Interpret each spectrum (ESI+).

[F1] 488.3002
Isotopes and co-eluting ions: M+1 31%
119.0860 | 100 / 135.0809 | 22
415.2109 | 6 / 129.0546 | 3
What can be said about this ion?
The ion is C28H42NO6+. (p = 0.96). Elutes at 57 s. Collision energy 25.
Peaks: 119.0860 = C9H11+; 135.0809 = C9H11O+

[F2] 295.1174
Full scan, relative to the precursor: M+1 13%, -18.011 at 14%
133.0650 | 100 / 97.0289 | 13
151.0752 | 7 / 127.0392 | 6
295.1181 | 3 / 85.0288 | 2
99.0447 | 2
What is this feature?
The ion is C15H19O6+. (p = 1.00). Elutes at 58 s. Collision energy 25.
Peaks: 97.0289 = C5H5O2+ (C10H14O4 lost); 127.0392 = C6H7O3+ (C9H12O3 lost); 133.0650 = C9H9O+ (C6H10O5 lost); 151.0752 = C9H11O2+ (C6H8O4 lost); 295.1181 = C15H19O6+ precursor

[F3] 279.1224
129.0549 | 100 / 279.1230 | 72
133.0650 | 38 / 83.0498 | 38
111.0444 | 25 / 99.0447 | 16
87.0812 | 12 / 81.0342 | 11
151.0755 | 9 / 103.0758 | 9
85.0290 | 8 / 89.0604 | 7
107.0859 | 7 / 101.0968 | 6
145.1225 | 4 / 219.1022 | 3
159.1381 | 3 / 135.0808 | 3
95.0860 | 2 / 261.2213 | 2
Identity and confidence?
The ion is C15H19O5+. (p = 0.98). Elutes at 59 s. Collision energy 25.
Peaks: 81.0342 = C5H5O+ (C10H14O4 lost); 83.0498 = C5H7O+ (C10H12O4 lost); 85.0290 = C4H5O2+ (C11H14O3 lost); 87.0812 = C5H11O+ (C10H8O4 lost); 89.0604 = C4H9O2+ (C11H10O3 lost); 99.0447 = C5H7O2+ (C10H12O3 lost); 101.0968 = C6H13O+ (C9H6O4 lost); 103.0758 = C5H11O2+ (C10H8O3 lost); 107.0859 = C8H11+ (C7H8O5 lost); 111.0444 = C6H7O2+ (C9H12O3 lost); 129.0549 = C6H9O3+ (C9H10O2 lost); 133.0650 = C9H9O+ (C6H10O4 lost); 151.0755 = C9H11O2+ (C6H8O3 lost); 279.1230 = C15H19O5+ precursor

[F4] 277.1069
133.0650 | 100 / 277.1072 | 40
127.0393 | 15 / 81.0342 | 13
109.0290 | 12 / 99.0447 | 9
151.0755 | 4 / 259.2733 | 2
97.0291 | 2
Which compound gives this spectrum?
The ion is C15H17O5+. (p = 0.99). Elutes at 63 s. Collision energy 25.
Peaks: 81.0342 = C5H5O+ (C10H12O4 lost); 99.0447 = C5H7O2+ (C10H10O3 lost); 109.0290 = C6H5O2+ (C9H12O3 lost); 127.0393 = C6H7O3+ (C9H10O2 lost); 133.0650 = C9H9O+ (C6H8O4 lost); 151.0755 = C9H11O2+ (C6H6O3 lost); 277.1072 = C15H17O5+ precursor

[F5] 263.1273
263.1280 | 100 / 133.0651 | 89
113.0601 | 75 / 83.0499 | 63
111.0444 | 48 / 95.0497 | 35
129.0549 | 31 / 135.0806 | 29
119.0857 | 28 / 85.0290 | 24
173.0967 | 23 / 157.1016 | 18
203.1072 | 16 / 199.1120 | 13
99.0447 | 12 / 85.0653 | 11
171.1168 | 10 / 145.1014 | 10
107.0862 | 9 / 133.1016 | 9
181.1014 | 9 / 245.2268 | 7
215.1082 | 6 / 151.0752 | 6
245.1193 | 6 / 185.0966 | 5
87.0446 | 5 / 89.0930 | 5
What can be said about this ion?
The ion is C15H19O4+. (p = 0.99). Elutes at 63 s. Collision energy 25.
Peaks: 83.0499 = C5H7O+ (C10H12O3 lost); 85.0290 = C4H5O2+ (C11H14O2 lost); 85.0653 = C5H9O+ (C10H10O3 lost); 87.0446 = C4H7O2+ (C11H12O2 lost); 95.0497 = C6H7O+ (C9H12O3 lost); 99.0447 = C5H7O2+ (C10H12O2 lost); 107.0862 = C8H11+ (C7H8O4 lost); 111.0444 = C6H7O2+ (C9H12O2 lost); 113.0601 = C6H9O2+ (C9H10O2 lost); 119.0857 = C9H11+ (C6H8O4 lost); 129.0549 = C6H9O3+ (C9H10O lost); 133.0651 = C9H9O+ (C6H10O3 lost); 133.1016 = C10H13+ (C5H6O4 lost); 135.0806 = C9H11O+ (C6H8O3 lost); 145.1014 = C11H13+ (C4H6O4 lost); 151.0752 = C9H11O2+ (C6H8O2 lost); 157.1016 = C12H13+ (C3H6O4 lost); 171.1168 = C13H15+ (C2H4O4 lost); 173.0967 = C12H13O+ (C3H6O3 lost); 181.1014 = C14H13+ (CH6O4 lost); 185.0966 = C13H13O+ (C2H6O3 lost); 199.1120 = C14H15O+ (CH2O2 + H2O lost); 203.1072 = C13H15O2+ (C2H4O2 lost); 215.1082 = C14H15O2+ (CH4O2 lost); 245.1193 = C15H17O3+ (H2O lost); 263.1280 = C15H19O4+ precursor

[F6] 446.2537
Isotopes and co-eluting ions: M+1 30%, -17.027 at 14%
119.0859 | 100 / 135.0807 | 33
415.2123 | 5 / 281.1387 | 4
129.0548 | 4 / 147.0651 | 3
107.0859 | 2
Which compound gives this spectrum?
Ion C25H36NO6+, likely [M+NH4]+ of C25H32O6; structure open. (p = 0.90). Elutes at 65 s. Collision energy 25.
Possible structures for C25H32O6 [M+NH4]+ (probability): Cc1ccc(C2OC(C(O)CO)C3OC(c4ccc(C)c(C)c4)OC(C)C3O2)cc1C: 13%; Cc1ccc(C2OC3COC(c4ccc(C(C)C)cc4)OC3C(C(O)CO)O2)cc1C: 9%; Cc1ccc(C2OCC3OC(c4ccc(C(C)C)cc4)OC(C(O)CO)C3O2)cc1C: 5%; not listed: 73%
Peaks: 119.0859 = C9H11+; 135.0807 = C9H11O+; 415.2123 = C24H31O6+ (CH5N lost)

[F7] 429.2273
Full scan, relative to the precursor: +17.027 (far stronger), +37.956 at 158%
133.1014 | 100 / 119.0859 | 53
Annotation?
The ion is C25H33O6+. (p = 0.99). Elutes at 67 s. Collision energy 25.
Peaks: 119.0859 = C9H11+; 133.1014 = C10H13+

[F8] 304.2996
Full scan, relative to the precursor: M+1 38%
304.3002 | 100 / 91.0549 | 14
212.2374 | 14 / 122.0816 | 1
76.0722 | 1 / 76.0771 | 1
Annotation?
The ion is C21H38N+. (p = 1.00). Elutes at 68 s. Collision energy 25.
Peaks: 91.0549 = C7H7+; 212.2374 = C14H30N+ (C7H8 lost); 304.3002 = C21H38N+ precursor

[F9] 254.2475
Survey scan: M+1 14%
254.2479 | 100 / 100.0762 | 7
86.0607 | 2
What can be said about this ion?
The ion is C16H32NO+. (p = 0.99). Elutes at 72 s. Collision energy 25.
Peaks: 86.0607 = C4H8NO+ (C12H24 lost); 100.0762 = C5H10NO+ (C11H22 lost); 254.2479 = C16H32NO+ precursor

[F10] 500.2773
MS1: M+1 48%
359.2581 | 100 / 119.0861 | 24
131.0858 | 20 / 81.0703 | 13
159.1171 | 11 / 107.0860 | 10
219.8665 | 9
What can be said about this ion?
Level 3: LPE 20:5 | C25H42NO7P | [M+H]+. The chain is known only by its carbons and double bonds. Elutes at 74 s. Collision energy 25.
Peaks: 81.0703 = C6H9+; 107.0860 = C8H11+; 119.0861 = C9H11+; 131.0858 = C10H11+; 159.1171 = C12H15+

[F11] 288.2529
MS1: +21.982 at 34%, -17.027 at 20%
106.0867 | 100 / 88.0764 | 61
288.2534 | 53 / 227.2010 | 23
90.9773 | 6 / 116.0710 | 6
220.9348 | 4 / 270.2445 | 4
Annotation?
[M+H]+ of C16H33NO3: Lauryl diethanolamide, CCCCCCCCCCCC(=O)N(CCO)CCO, or an isomer much like it. Likely class: Fatty Acyls. (p = 0.99). Elutes at 75 s. Collision energy 25.
Possible structures for C16H33NO3 [M+H]+ (probability): Lauryl diethanolamide, CCCCCCCCCCCC(=O)N(CCO)CCO: 16%; not listed: 84%
Peaks: 88.0764 = C4H10NO+; 106.0867 = C4H12NO2+ (C12H22O lost); 116.0710 = C5H10NO2+ (C11H24O lost); 227.2010 = C14H27O2+ (C2H7NO lost); 288.2534 = C16H34NO3+ precursor

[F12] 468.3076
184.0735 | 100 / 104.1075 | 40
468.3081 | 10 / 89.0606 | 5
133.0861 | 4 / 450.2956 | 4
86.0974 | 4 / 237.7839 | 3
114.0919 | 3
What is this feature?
Lipid: LPC 14:0 (C22H46NO7P, [M+H]+). The spectrum gives chain length, not branching or attachment site. Elutes at 78 s. Collision energy 25.
Peaks: 89.0606 = C4H9O2+; 104.1075 = C5H14NO+; 184.0735 = C5H15NO4P+; 468.3081 = C22H47NO7P+ precursor

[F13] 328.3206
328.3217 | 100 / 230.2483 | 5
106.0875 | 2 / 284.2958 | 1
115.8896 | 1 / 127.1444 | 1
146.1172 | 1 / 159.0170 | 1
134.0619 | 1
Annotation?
The ion is C20H42NO2+. (p = 0.96). Elutes at 80 s. Collision energy 25.
Peaks: 106.0875 = C4H12NO2+; 230.2483 = C14H32NO+ (C6H10O lost); 284.2958 = C18H38NO+ (C2H4O lost); 328.3217 = C20H42NO2+ precursor

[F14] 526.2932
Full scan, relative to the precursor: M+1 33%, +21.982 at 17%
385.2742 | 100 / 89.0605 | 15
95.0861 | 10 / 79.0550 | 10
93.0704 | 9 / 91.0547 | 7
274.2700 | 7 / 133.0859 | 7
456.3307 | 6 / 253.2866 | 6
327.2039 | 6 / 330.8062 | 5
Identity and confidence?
Fragments are those of a lysophosphatidylethanolamine. Mass fits LPE 22:6, C27H44NO7P, as [M+H]+. Elutes at 81 s. Collision energy 25.
Peaks: 79.0550 = C6H7+; 91.0547 = C7H7+; 93.0704 = C7H9+; 95.0861 = C7H11+

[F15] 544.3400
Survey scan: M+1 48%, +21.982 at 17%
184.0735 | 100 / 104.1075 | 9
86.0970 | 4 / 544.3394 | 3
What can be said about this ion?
Level 3: LPC 20:4 | C28H50NO7P | [M+H]+. Elutes at 83 s. Collision energy 25.
Peaks: 86.0970 = C5H12N+; 104.1075 = C5H14NO+; 184.0735 = C5H15NO4P+; 544.3394 = C28H51NO7P+ precursor

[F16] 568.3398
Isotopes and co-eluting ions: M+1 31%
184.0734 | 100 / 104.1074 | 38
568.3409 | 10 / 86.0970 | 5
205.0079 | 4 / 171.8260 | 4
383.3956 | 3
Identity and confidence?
[M+H]+ of LPC 22:6, C30H50NO7P (rule-based lipid annotation). Elutes at 83 s. Collision energy 25.
Peaks: 86.0970 = C5H12N+; 104.1074 = C5H14NO+; 184.0734 = C5H15NO4P+; 568.3409 = C30H51NO7P+ precursor

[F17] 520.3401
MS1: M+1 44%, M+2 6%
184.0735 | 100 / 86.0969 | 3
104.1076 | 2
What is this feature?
Level 3: LPC 18:2 | C26H50NO7P | [M+H]+. The chain is known only by its carbons and double bonds. Elutes at 85 s. Collision energy 25.
Peaks: 184.0735 = C5H15NO4P+

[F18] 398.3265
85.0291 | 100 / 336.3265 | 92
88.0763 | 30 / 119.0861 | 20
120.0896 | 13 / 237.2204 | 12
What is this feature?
The ion is C23H44NO4+. Likely class: Fatty Acyls. (p = 1.00). Elutes at 85 s. Collision energy 25.
Peaks: 85.0291 = C4H5O2+; 88.0763 = C4H10NO+; 119.0861 = C9H11+

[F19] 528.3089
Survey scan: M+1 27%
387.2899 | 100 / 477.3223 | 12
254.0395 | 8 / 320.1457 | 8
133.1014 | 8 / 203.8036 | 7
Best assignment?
Lipid: LPE 22:5 (C27H46NO7P, [M+H]+). The chain is known only by its carbons and double bonds. Elutes at 90 s. Collision energy 25.
Peaks: 133.1014 = C10H13+

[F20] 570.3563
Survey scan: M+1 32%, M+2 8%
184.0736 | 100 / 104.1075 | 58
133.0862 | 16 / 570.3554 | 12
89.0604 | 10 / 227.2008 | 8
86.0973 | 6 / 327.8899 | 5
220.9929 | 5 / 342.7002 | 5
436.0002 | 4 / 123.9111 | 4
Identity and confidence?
[M+H]+ of LPC 22:5, C30H52NO7P (rule-based lipid annotation). Double-bond position and branching are not determined. Elutes at 91 s. Collision energy 25.
Peaks: 86.0973 = C5H12N+; 104.1075 = C5H14NO+; 184.0736 = C5H15NO4P+; 227.2008 = C14H27O2+; 570.3554 = C30H53NO7P+ precursor

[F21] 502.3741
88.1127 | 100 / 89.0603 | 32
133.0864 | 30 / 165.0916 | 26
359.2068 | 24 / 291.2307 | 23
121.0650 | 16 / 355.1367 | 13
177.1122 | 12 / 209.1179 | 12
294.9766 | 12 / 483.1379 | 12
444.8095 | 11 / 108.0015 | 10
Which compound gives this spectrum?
The ion is C27H52NO7+. (p = 0.97). Elutes at 95 s. Collision energy 25.
Peaks: 121.0650 = C8H9O+; 165.0916 = C10H13O2+; 209.1179 = C12H17O3+

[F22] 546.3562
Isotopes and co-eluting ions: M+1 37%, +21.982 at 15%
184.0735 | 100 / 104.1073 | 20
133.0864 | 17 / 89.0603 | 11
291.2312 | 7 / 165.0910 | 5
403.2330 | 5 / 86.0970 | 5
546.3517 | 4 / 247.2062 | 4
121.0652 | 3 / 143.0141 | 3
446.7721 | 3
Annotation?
LPC 20:3, C28H52NO7P, [M+H]+; lysophosphatidylcholine by its class-specific fragments. Elutes at 95 s. Collision energy 25.
Peaks: 86.0970 = C5H12N+; 104.1073 = C5H14NO+; 165.0910 = C10H13O2+; 184.0735 = C5H15NO4P+; 247.2062 = C17H27O+; 546.3517 = C28H53NO7P+ precursor

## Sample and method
Species: Homo sapiens
Instrument: Thermo Q Exactive Orbitrap
Extract: methanol-chloroform lipid extraction
Genotype: STBD1 knockdown (shSTBD1)
Strain: RCC4
Medium: DMEM with 10% fetal bovine serum
Method: positive ion mode
Material: renal cancer cells
Data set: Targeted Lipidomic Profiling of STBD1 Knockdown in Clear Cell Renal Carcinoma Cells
